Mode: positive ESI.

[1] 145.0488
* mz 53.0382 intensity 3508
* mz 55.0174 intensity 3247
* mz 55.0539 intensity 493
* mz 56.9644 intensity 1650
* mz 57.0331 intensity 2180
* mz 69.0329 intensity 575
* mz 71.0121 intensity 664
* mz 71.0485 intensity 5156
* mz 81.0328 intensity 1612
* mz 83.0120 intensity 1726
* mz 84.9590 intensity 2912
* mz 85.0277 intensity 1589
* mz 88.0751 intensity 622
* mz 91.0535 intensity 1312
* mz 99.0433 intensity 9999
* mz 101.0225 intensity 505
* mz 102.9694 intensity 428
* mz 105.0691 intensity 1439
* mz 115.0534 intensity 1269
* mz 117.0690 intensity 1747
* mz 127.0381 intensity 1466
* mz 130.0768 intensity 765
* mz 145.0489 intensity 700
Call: Ion formula C6H9O4+; adduct and structure open. Retention 12.1 min.
Peaks:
  145.0489: C6H9O4+ (precursor)
  127.0381: C6H7O3+ (H2O lost)
  101.0225: C4H5O3+ (C2H4O lost)
  99.0433: C5H7O2+ (CH2O2 lost)
  85.0277: C4H5O2+ (C2H4O2 lost)
  83.0120: C4H3O2+ (C2H6O2 lost)
  81.0328: C5H5O+ (CH2O2 + H2O lost)
  71.0485: C4H7O+ (C2H2O3 lost)
  71.0121: C3H3O2+ (C3H6O2 lost)
  69.0329: C4H5O+ (C2H4O3 lost)
  57.0331: C3H5O+ (C3H4O3 lost)
  55.0539: C4H7+ (C2H2O4 lost)
  55.0174: C3H3O+ (C3H6O3 lost)
  53.0382: C4H5+ (C2H4O4 lost)

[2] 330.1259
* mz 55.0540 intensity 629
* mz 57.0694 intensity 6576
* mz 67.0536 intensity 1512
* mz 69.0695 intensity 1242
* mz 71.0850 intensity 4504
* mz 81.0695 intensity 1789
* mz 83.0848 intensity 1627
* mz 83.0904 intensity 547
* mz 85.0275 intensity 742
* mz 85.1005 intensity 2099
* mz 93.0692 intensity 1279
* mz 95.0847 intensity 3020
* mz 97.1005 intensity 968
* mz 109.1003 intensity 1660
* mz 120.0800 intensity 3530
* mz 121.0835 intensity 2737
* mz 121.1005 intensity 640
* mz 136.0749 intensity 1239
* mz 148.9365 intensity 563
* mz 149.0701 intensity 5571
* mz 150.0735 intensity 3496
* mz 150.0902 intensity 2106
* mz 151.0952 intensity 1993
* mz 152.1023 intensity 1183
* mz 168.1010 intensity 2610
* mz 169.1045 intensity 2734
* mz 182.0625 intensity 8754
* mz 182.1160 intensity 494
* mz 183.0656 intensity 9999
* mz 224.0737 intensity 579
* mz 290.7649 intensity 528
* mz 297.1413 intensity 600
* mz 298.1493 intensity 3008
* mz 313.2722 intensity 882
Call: [M+H]+ of C17H19N3O2S: Ufiprazole, COc1ccc2nc(SCc3ncc(C)c(OC)c3C)[nH]c2c1, or an isomer much like it. Likely class: Benzimidazoles. Retention 12.1 min.
Candidates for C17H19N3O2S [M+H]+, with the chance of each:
  44% Ufiprazole, COc1ccc2nc(SCc3ncc(C)c(OC)c3C)[nH]c2c1
  3% COc1c(C)cnc(CSC2=Nc3nc(CO)ccc3C2)c1C
  53% other
Peaks:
  183.0656: C12H9NO+•
  182.1160: C10H16NO2+ (C7H4N2S lost)
  182.0625: C9H12NOS+ (C8H8N2O lost)
  168.1010: C9H14NO2+ (C8H6N2S lost)
  150.0902: C9H12NO+ (C8H8N2OS lost)
  149.0701: C8H9N2O+ (C9H11NOS lost)
  136.0749: C8H10NO+ (C9H10N2OS lost)
  121.1005: C9H13+
  120.0800: C8H10N+
  109.1003: C8H13+
  97.1005: C7H13+
  95.0847: C7H11+
  93.0692: C7H9+
  85.1005: C6H13+
  85.0275: C4H5O2+
  83.0848: C6H11+
  81.0695: C6H9+
  71.0850: C5H11+
  69.0695: C5H9+
  67.0536: C5H7+
  57.0694: C4H9+
  55.0540: C4H7+

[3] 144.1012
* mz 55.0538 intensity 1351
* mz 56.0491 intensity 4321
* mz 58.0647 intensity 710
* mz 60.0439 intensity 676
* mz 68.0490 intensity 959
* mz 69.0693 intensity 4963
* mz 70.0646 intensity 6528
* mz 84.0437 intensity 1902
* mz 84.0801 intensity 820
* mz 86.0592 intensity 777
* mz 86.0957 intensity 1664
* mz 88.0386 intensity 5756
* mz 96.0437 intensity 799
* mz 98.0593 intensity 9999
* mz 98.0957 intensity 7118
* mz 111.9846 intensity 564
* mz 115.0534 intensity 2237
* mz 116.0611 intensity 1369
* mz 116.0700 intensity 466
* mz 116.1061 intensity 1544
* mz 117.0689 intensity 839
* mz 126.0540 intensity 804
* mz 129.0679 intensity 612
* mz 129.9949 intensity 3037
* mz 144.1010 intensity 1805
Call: Ion formula C7H14NO2+; adduct and structure open. Retention 12.1 min.
Peaks:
  144.1010: C7H14NO2+ (precursor)
  116.1061: C6H14NO+ (CO lost)
  116.0700: C5H10NO2+ (C2H4 lost)
  98.0957: C6H12N+ (CH2O2 lost)
  98.0593: C5H8NO+ (C2H6O lost)
  96.0437: C5H6NO+ (C2H8O lost)
  88.0386: C3H6NO2+ (C4H8 lost)
  86.0957: C5H12N+ (C2H2O2 lost)
  86.0592: C4H8NO+ (C3H6O lost)
  84.0801: C5H10N+ (C2H4O2 lost)
  84.0437: C4H6NO+ (C3H8O lost)
  70.0646: C4H8N+ (C3H6O2 lost)
  69.0693: C5H9+ (C2H5NO2 lost)
  68.0490: C4H6N+ (C3H8O2 lost)
  60.0439: C2H6NO+ (C5H8O lost)
  58.0647: C3H8N+ (C4H6O2 lost)
  56.0491: C3H6N+ (C4H8O2 lost)
  55.0538: C4H7+ (C3H7NO2 lost)

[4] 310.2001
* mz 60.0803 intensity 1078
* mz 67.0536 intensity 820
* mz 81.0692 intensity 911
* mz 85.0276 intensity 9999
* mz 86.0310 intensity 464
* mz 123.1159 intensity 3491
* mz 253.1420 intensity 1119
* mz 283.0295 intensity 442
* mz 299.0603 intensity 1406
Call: Ion formula C17H28NO4+; adduct and structure open. Likely class: Fatty Acyls. Retention 12.1 min.
Peaks:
  253.1420: C14H21O4+ (C3H7N lost)
  123.1159: C9H15+ (C8H13NO4 lost)
  85.0276: C4H5O2+
  81.0692: C6H9+
  67.0536: C5H7+
  60.0803: C3H10N+

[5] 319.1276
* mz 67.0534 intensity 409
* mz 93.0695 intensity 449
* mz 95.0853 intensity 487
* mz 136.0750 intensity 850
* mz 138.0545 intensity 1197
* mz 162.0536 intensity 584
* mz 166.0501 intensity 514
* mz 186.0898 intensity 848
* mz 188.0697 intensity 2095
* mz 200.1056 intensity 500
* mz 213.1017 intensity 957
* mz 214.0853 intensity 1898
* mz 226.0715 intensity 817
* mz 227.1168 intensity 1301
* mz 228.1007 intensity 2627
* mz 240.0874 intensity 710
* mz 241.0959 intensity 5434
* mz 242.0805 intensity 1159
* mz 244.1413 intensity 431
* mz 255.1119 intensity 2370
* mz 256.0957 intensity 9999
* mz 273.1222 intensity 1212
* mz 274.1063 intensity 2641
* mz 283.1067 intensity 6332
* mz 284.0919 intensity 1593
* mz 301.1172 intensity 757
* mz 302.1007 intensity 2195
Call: Ion formula C16H19N2O5+; adduct and structure open. Retention 12.2 min.
Candidates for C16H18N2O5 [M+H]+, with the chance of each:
  25% C=CC1=C(C)C(=O)NC1(O)C=C1NC(=O)C(CCC(=O)O)=C1C
  13% C=CC1=C(C)C(O)(C=C2NC(=O)C(CCC(=O)O)=C2C)NC1=O
  62% other
Peaks:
  302.1007: C16H16NO5+ (NH3 lost)
  274.1063: C15H16NO4+ (CH3NO lost)
  273.1222: C15H17N2O3+ (CH2O2 lost)
  256.0957: C15H14NO3+ (CH5NO2 lost)
  255.1119: C15H15N2O2+ (CH2O2 + H2O lost)
  241.0959: C14H13N2O2+ (C2H6O3 lost)
  228.1007: C14H14NO2+ (C2H5NO3 lost)
  227.1168: C14H15N2O+ (C2H4O4 lost)
  214.0853: C13H12NO2+ (C3H7NO3 lost)
  213.1017: C13H13N2O+ (C3H6O4 lost)
  200.1056: C13H14NO+ (C3H5NO4 lost)
  188.0697: C11H10NO2+ (C5H9NO3 lost)
  186.0898: C12H12NO+ (C4H7NO4 lost)
  162.0536: C9H8NO2+ (C7H11NO3 lost)
  138.0545: C7H8NO2+ (C9H11NO3 lost)
  136.0750: C8H10NO+ (C8H9NO4 lost)
  95.0853: C7H11+
  93.0695: C7H9+
  67.0534: C5H7+

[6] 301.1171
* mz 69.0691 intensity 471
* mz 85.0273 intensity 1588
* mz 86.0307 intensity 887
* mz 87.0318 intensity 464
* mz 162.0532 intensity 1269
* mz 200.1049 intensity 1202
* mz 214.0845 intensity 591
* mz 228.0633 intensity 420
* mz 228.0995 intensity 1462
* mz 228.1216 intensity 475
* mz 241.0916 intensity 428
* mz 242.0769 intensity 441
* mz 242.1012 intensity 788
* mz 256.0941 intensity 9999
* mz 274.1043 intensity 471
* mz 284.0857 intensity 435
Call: Ion formula C16H17N2O4+; adduct and structure open. Retention 12.2 min.
Peaks:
  256.0941: C15H14NO3+ (CH3NO lost)
  228.0995: C14H14NO2+ (C2H3NO2 lost)
  228.0633: C13H10NO3+ (C3H7NO lost)
  214.0845: C13H12NO2+ (C3H5NO2 lost)
  200.1049: C13H14NO+ (C3H3NO3 lost)
  162.0532: C9H8NO2+ (C7H9NO2 lost)
  85.0273: C4H5O2+
  69.0691: C5H9+

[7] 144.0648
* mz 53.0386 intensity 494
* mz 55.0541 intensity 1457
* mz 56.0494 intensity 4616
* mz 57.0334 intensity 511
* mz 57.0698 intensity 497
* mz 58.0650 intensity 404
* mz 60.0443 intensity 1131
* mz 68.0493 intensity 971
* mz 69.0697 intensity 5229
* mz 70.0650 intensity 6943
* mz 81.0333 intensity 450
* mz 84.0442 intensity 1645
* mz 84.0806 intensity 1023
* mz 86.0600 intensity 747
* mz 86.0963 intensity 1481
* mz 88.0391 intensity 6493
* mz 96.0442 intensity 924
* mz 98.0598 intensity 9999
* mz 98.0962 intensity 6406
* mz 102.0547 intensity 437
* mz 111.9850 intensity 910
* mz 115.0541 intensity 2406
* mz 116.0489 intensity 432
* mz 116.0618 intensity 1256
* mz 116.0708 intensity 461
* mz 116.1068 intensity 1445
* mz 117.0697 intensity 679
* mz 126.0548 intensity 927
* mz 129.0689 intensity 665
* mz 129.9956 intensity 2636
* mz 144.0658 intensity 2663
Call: Ion formula C6H10NO3+; adduct and structure open. Retention 12.2 min.
Peaks:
  144.0658: C6H10NO3+ (precursor)
  126.0548: C6H8NO2+ (H2O lost)
  116.0708: C5H10NO2+ (CO lost)
  102.0547: C4H8NO2+ (C2H2O lost)
  98.0598: C5H8NO+ (CH2O2 lost)
  96.0442: C5H6NO+ (CH4O2 lost)
  88.0391: C3H6NO2+ (C3H4O lost)
  86.0600: C4H8NO+ (C2H2O2 lost)
  84.0442: C4H6NO+ (C2H4O2 lost)
  81.0333: C5H5O+ (CH5NO2 lost)
  70.0650: C4H8N+ (C2H2O3 lost)
  69.0697: C5H9+ (CHNO3 lost)
  68.0493: C4H6N+ (C2H4O3 lost)
  60.0443: C2H6NO+ (C4H4O2 lost)
  58.0650: C3H8N+ (C3H2O3 lost)
  57.0698: C4H9+ (C2HNO3 lost)
  57.0334: C3H5O+ (C3H5NO2 lost)
  56.0494: C3H6N+ (C3H4O3 lost)
  55.0541: C4H7+ (C2H3NO3 lost)
  53.0386: C4H5+ (C2H5NO3 lost)

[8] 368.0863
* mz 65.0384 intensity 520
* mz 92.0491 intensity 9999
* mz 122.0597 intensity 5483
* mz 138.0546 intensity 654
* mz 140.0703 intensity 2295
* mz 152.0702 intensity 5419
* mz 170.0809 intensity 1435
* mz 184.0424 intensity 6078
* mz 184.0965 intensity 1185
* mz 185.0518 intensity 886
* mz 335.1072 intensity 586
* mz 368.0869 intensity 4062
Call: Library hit: Pantoprazole sulfide; C16H15F2N3O3S; [M+H]+; c12ccc(OC(F)F)cc1nc(SCc1nccc(OC)c1OC)[nH]2. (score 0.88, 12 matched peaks). Retention 12.2 min.
Peaks:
  368.0869: C16H16F2N3O3S+ (precursor)
  184.0424: C5H11FNO3S+ (C11H5FN2 lost)

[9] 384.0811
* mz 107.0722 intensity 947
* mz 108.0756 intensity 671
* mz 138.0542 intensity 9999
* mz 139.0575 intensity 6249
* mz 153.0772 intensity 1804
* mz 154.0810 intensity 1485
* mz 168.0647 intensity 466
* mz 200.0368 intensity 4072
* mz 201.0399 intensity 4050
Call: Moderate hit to Pantoprazole, COc1ccnc(CS(=O)c2nc3ccc(OC(F)F)cc3[nH]2)c1OC; C16H15F2N3O4S as [M+H]+. The formula is firmer than the structure. Retention 12.2 min.
Peaks:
  153.0772: C8H11NO2+•

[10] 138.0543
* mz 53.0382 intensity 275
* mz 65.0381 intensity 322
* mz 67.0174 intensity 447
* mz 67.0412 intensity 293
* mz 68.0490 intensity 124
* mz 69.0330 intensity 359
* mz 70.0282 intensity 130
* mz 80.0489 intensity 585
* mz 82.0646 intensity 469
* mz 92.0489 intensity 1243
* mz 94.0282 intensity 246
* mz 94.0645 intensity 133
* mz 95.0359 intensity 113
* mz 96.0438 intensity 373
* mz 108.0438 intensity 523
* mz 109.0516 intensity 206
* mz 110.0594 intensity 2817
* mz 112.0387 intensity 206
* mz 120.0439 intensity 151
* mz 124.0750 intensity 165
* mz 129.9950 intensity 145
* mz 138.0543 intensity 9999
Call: Ion formula C7H8NO2+; adduct and structure open. Possibly an in-source product of scan 9. Retention 12.2 min.
Peaks:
  138.0543: C7H8NO2+ (precursor)
  120.0439: C7H6NO+ (H2O lost)
  112.0387: C5H6NO2+ (C2H2 lost)
  110.0594: C6H8NO+ (CO lost)
  108.0438: C6H6NO+ (CH2O lost)
  96.0438: C5H6NO+ (C2H2O lost)
  94.0645: C6H8N+ (CO2 lost)
  94.0282: C5H4NO+ (C2H4O lost)
  92.0489: C6H6N+ (CH2O2 lost)
  82.0646: C5H8N+ (C2O2 lost)
  80.0489: C5H6N+ (C2H2O2 lost)
  70.0282: C3H4NO+ (C4H4O lost)
  69.0330: C4H5O+ (C3H3NO lost)
  68.0490: C4H6N+ (C3H2O2 lost)
  67.0174: C4H3O+ (C3H5NO lost)
  65.0381: C5H5+ (C2H3NO2 lost)
  53.0382: C4H5+ (C3H3NO2 lost)

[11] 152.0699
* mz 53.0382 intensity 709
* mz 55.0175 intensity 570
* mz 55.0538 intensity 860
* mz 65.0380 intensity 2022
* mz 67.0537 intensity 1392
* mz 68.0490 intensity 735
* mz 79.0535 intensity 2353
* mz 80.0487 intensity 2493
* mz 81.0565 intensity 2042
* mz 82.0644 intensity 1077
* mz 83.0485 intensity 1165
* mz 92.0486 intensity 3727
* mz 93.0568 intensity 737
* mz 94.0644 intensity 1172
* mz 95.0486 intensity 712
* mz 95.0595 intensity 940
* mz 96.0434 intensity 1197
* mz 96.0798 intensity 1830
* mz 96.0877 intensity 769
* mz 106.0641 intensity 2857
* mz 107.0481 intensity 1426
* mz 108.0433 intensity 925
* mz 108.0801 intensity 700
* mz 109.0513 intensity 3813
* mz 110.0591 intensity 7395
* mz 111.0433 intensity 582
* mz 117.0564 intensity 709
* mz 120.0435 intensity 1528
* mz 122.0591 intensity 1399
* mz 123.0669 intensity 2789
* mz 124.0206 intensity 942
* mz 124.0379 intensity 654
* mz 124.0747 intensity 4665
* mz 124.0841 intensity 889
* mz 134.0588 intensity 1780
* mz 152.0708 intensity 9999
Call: Not annotated. Retention 12.3 min.

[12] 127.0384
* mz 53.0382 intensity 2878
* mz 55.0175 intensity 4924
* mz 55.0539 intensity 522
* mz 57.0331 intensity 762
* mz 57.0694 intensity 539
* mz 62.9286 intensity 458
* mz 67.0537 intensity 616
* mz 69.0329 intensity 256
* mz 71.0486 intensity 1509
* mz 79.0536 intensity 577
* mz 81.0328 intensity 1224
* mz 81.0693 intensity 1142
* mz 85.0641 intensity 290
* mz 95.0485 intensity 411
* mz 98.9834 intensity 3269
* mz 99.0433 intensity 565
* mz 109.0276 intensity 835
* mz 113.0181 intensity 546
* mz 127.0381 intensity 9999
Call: Ion formula C6H7O3+; adduct and structure open. Retention 12.3 min.
Peaks:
  127.0381: C6H7O3+ (precursor)
  109.0276: C6H5O2+ (H2O lost)
  99.0433: C5H7O2+ (CO lost)
  81.0328: C5H5O+ (CH2O2 lost)
  71.0486: C4H7O+ (C2O2 lost)
  69.0329: C4H5O+ (C2H2O2 lost)
  57.0331: C3H5O+ (C3H2O2 lost)
  55.0539: C4H7+ (C2O3 lost)
  55.0175: C3H3O+ (C3H4O2 lost)
  53.0382: C4H5+ (C2H2O3 lost)

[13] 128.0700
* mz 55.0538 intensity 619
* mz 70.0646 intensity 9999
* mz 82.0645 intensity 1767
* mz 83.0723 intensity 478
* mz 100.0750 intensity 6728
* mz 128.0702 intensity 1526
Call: Ion formula C6H10NO2+; adduct and structure open. Retention 12.3 min.
Peaks:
  128.0702: C6H10NO2+ (precursor)
  100.0750: C5H10NO+ (CO lost)
  82.0645: C5H8N+ (CH2O2 lost)
  70.0646: C4H8N+ (C2H2O2 lost)
  55.0538: C4H7+ (C2H3NO2 lost)

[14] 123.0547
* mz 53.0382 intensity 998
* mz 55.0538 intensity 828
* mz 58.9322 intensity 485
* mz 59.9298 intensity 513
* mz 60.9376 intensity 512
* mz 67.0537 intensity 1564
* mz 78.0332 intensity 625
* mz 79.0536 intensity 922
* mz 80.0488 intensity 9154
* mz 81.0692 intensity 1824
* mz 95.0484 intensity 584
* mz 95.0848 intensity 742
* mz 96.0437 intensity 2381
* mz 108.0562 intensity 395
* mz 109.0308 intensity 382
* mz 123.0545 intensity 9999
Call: Level 3: C6H6N2O | [M+H]+ | Nicotinamide or isomer | NC(=O)c1cccnc1 The spectrum does not separate it from Isonicotinamide (NC(=O)c1ccncc1). Class: Pyridines and derivatives. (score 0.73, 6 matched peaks). Retention 12.3 min.
Peaks:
  123.0545: C6H7N2O+ (precursor)
  96.0437: C5H6NO+ (HCN lost)
  80.0488: C5H6N+ (HNCO lost)
  78.0332: C5H4N+ (CH3NO lost)
  53.0382: C4H5+ (C2H2N2O lost)

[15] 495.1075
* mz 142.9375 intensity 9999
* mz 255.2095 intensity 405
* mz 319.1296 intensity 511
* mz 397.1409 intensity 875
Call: Unassigned. Retention 12.3 min.

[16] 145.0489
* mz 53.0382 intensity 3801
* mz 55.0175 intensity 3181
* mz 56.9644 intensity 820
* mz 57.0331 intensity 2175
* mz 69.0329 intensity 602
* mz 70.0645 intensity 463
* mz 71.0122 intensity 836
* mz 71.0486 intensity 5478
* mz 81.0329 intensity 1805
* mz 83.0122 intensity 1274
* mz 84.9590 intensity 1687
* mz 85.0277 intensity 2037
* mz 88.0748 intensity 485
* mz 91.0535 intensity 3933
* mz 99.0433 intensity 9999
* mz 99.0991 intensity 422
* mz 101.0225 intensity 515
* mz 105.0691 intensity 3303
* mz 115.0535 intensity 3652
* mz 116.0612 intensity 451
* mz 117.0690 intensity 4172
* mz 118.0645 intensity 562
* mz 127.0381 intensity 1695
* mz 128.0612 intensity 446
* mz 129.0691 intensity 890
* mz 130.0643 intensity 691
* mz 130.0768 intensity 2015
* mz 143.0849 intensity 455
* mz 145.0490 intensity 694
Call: Ion formula C6H9O4+; adduct and structure open. Retention 12.3 min.
Peaks:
  145.0490: C6H9O4+ (precursor)
  127.0381: C6H7O3+ (H2O lost)
  101.0225: C4H5O3+ (C2H4O lost)
  99.0433: C5H7O2+ (CH2O2 lost)
  85.0277: C4H5O2+ (C2H4O2 lost)
  83.0122: C4H3O2+ (C2H6O2 lost)
  81.0329: C5H5O+ (CH2O2 + H2O lost)
  71.0486: C4H7O+ (C2H2O3 lost)
  71.0122: C3H3O2+ (C3H6O2 lost)
  69.0329: C4H5O+ (C2H4O3 lost)
  57.0331: C3H5O+ (C3H4O3 lost)
  55.0175: C3H3O+ (C3H6O3 lost)
  53.0382: C4H5+ (C2H4O4 lost)

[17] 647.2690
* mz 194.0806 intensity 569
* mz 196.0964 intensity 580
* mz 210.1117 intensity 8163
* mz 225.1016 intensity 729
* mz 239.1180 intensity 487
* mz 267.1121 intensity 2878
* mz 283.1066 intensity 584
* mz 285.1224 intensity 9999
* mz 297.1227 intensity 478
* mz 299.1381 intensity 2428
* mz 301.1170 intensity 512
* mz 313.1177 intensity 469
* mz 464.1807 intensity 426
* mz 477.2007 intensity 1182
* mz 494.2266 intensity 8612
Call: No annotation. Retention 12.3 min.

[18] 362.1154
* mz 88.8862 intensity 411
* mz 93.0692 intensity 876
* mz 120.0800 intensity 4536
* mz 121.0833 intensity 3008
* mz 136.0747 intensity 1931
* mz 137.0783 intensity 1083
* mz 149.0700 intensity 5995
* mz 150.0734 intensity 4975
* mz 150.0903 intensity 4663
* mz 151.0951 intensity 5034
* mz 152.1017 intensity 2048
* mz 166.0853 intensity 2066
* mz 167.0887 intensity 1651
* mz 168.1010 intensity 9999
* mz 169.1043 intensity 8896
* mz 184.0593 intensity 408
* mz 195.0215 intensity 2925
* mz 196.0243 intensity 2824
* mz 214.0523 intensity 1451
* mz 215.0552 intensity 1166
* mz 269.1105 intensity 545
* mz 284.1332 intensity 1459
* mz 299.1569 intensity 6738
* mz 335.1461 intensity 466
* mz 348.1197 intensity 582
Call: [M+H]+ of C17H19N3O4S: Omeprazole sulfone, COc1ccc2nc(S(=O)(=O)Cc3ncc(C)c(OC)c3C)[nH]c2c1, or an isomer much like it. Retention 12.3 min.
Candidates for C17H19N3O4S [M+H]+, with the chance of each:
  46% Omeprazole sulfone, COc1ccc2nc(S(=O)(=O)Cc3ncc(C)c(OC)c3C)[nH]c2c1
  5% COc1ccc2nc([S+]([O-])Cc3c(C)c(OC)c(C)c[n+]3[O-])[nH]c2c1
  49% other
Peaks:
  215.0552: C12H9NO3+•
  214.0523: C9H12NO3S+ (C8H8N2O lost)
  184.0593: C8H10NO4+ (C9H10N2S lost)
  168.1010: C9H14NO2+ (C8H6N2O2S lost)
  166.0853: C9H12NO2+ (C8H8N2O2S lost)
  150.0903: C9H12NO+
  149.0700: C8H9N2O+
  136.0747: C8H10NO+
  120.0800: C8H10N+
  93.0692: C7H9+

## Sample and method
Sample origin: Homo sapiens
MS platform: Orbitrap Fusion Lumos
Run details: material: plasma (NIST RM 8231 suite); method: C18 HSS T3, positive mode; extract: cold ethanol protein precipitation; group: suite 1 material C
Data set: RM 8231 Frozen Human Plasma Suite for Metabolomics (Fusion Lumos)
